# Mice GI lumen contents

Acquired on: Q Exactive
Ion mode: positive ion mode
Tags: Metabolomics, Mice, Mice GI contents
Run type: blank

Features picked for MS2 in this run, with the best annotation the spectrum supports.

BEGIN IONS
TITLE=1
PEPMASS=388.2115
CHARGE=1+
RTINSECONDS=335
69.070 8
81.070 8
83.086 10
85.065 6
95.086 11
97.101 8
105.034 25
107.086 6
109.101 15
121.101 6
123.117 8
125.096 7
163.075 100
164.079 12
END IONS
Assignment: The ion is C22H30NO5+.
Fragment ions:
69.070 C5H9+
81.070 C6H9+
83.086 C6H11+
85.065 C5H9O+
95.086 C7H11+
97.101 C7H13+
105.034 C7H5O+
107.086 C8H11+
109.101 C8H13+
125.096 C8H13O+
163.075 C10H11O2+

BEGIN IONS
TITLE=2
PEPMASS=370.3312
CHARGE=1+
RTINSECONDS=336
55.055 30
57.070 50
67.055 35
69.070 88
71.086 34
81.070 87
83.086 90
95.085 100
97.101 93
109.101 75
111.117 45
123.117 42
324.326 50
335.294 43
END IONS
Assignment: Likely formula C22H43NO3 ([M+H]+, ion C22H44NO3+).
Fragment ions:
55.055 C4H7+
57.070 C4H9+
67.055 C5H7+
69.070 C5H9+
71.086 C5H11+
81.070 C6H9+
83.086 C6H11+
95.085 C7H11+
97.101 C7H13+
109.101 C8H13+
111.117 C8H15+
324.326 C21H42NO+ loss of CH2O2
335.294 C22H39O2+ loss of H2O + NH3

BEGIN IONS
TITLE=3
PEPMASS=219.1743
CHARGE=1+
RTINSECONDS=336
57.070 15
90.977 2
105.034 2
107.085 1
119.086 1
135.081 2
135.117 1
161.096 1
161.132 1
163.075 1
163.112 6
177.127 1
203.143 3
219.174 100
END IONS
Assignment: Likely formula C15H22O ([M+H]+, ion C15H23O+).
Candidates, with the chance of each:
19% 3,5-Di-tert-butylbenzaldehyde, CC(C)(C)c1cc(C=O)cc(C(C)(C)C)c1 as [M+H]+
5% 3,5-Di-tert-butyl-4-hydroxybenzyl alcohol, CC(C)(C)c1cc(CO)cc(C(C)(C)C)c1O as [M+H-H2O]+
76% other
Fragment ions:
57.070 C4H9+
105.034 C7H5O+
107.085 C8H11+
119.086 C9H11+
135.081 C9H11O+ loss of C6H12
135.117 C10H15+ loss of C5H8O
161.096 C11H13O+ loss of C4H10
161.132 C12H17+ loss of C3H6O
163.112 C11H15O+ loss of C4H8
177.127 C12H17O+ loss of C3H6
203.143 C14H19O+ loss of CH4
219.174 precursor

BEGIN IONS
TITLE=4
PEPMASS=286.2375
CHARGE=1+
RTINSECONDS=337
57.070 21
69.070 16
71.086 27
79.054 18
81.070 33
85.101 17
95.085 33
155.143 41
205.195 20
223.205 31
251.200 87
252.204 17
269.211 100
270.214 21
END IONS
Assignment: The ion is C16H32NO3+.
Fragment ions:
57.070 C4H9+
69.070 C5H9+
71.086 C5H11+
79.054 C6H7+
81.070 C6H9+
85.101 C6H13+
95.085 C7H11+
155.143 C10H19O+
205.195 C15H25+ loss of CH7NO3
223.205 C15H27O+ loss of CH5NO2
251.200 C16H27O2+ loss of H2O + NH3
269.211 C16H29O3+ loss of NH3

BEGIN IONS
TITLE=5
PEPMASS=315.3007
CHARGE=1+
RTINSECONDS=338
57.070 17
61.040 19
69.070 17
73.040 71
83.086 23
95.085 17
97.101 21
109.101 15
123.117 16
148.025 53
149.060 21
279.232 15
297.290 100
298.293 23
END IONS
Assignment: Likely formula C18H38N2O2 ([M+H]+, ion C18H39N2O2+).
Fragment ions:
57.070 C4H9+
69.070 C5H9+
73.040 C2H5N2O+
83.086 C6H11+
95.085 C7H11+
97.101 C7H13+
109.101 C8H13+
297.290 C18H37N2O+ loss of H2O

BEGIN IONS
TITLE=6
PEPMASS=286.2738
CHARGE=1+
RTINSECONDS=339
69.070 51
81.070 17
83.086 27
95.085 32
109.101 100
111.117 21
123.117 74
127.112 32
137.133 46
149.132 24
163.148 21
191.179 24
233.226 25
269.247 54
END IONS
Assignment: Likely formula C17H32O2 ([M+NH4]+, ion C17H36NO2+).
Fragment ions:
69.070 C5H9+
81.070 C6H9+
83.086 C6H11+
95.085 C7H11+
109.101 C8H13+
111.117 C8H15+
127.112 C8H15O+
137.133 C10H17+
149.132 C11H17+
191.179 C14H23+ loss of C3H13NO2
233.226 C17H29+ loss of 2 H2O + NH3
269.247 C17H33O2+ loss of NH3

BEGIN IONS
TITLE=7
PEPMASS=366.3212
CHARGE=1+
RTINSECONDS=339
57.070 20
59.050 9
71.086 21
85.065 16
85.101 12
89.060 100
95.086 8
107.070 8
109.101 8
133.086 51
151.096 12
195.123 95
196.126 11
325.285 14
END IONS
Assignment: Likely formula C19H40O5 ([M+NH4]+, ion C19H44NO5+). Class: Organooxygen compounds.
Candidates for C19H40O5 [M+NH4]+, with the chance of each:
50% 2-[2-[2-(2-undecoxyethoxy)ethoxy]ethoxy]ethanol, CCCCCCCCCCCOCCOCCOCCOCCO
4% 2-[2-[2-[2-(9-methyldecoxy)ethoxy]ethoxy]ethoxy]ethanol, CC(C)CCCCCCCCOCCOCCOCCOCCO
46% other
Fragment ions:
57.070 C4H9+
59.050 C3H7O+
71.086 C5H11+
85.065 C5H9O+
85.101 C6H13+
95.086 C7H11+
107.070 C4H11O3+
109.101 C8H13+
151.096 C6H15O4+
195.123 C8H19O5+

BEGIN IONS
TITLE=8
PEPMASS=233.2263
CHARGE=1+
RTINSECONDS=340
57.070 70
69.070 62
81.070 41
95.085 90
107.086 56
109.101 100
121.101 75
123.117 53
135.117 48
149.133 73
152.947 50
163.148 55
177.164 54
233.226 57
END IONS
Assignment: The ion is C17H29+.
Fragment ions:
57.070 C4H9+
69.070 C5H9+
81.070 C6H9+
95.085 C7H11+
107.086 C8H11+
109.101 C8H13+
135.117 C10H15+ loss of C7H14
149.133 C11H17+ loss of C6H12
163.148 C12H19+ loss of C5H10
177.164 C13H21+ loss of C4H8
233.226 precursor

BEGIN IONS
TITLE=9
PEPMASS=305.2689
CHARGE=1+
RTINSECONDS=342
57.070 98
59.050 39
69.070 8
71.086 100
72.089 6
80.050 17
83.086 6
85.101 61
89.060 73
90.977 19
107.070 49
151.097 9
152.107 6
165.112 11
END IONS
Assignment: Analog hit: Triethylene Glycol Monododecyl Ether | CCCCCCCCCCCCOCCOCCOCCO | [M+H]+ | delta -14.0157 | -CH2. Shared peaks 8, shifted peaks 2. That gives C17H36O4 ([M+H]+). The formula is firmer than the structure.
Fragment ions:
57.070 C4H9+
59.050 C3H7O+
71.086 C5H11+
83.086 C6H11+
85.101 C6H13+
107.070 C4H11O3+
151.097 C6H15O4+

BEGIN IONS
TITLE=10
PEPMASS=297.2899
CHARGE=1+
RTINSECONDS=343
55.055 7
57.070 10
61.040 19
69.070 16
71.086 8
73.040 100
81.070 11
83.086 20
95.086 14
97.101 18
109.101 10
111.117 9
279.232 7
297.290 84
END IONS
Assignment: The ion is C18H37N2O+.
Fragment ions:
55.055 C4H7+
57.070 C4H9+
69.070 C5H9+
71.086 C5H11+
73.040 C2H5N2O+
81.070 C6H9+
83.086 C6H11+
95.086 C7H11+
97.101 C7H13+
109.101 C8H13+
111.117 C8H15+
297.290 precursor

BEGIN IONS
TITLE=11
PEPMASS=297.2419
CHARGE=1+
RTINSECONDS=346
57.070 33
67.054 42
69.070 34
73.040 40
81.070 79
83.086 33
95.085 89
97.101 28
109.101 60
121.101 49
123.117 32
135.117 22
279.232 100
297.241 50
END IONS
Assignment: The ion is C18H33O3+.
Fragment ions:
57.070 C4H9+
67.054 C5H7+
69.070 C5H9+
81.070 C6H9+
83.086 C6H11+
95.085 C7H11+
97.101 C7H13+
109.101 C8H13+
135.117 C10H15+
279.232 C18H31O2+ loss of H2O
297.241 precursor

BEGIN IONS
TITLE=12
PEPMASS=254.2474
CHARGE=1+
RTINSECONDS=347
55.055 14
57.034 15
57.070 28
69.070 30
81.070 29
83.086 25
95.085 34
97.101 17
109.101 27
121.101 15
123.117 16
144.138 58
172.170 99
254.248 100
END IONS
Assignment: Best ion formula, uncertain: C16H32NO+.
Fragment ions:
55.055 C4H7+
57.034 C3H5O+
57.070 C4H9+
69.070 C5H9+
81.070 C6H9+
83.086 C6H11+
95.085 C7H11+
97.101 C7H13+
109.101 C8H13+
144.138 C8H18NO+
172.170 C10H22NO+ loss of C6H10
254.248 precursor
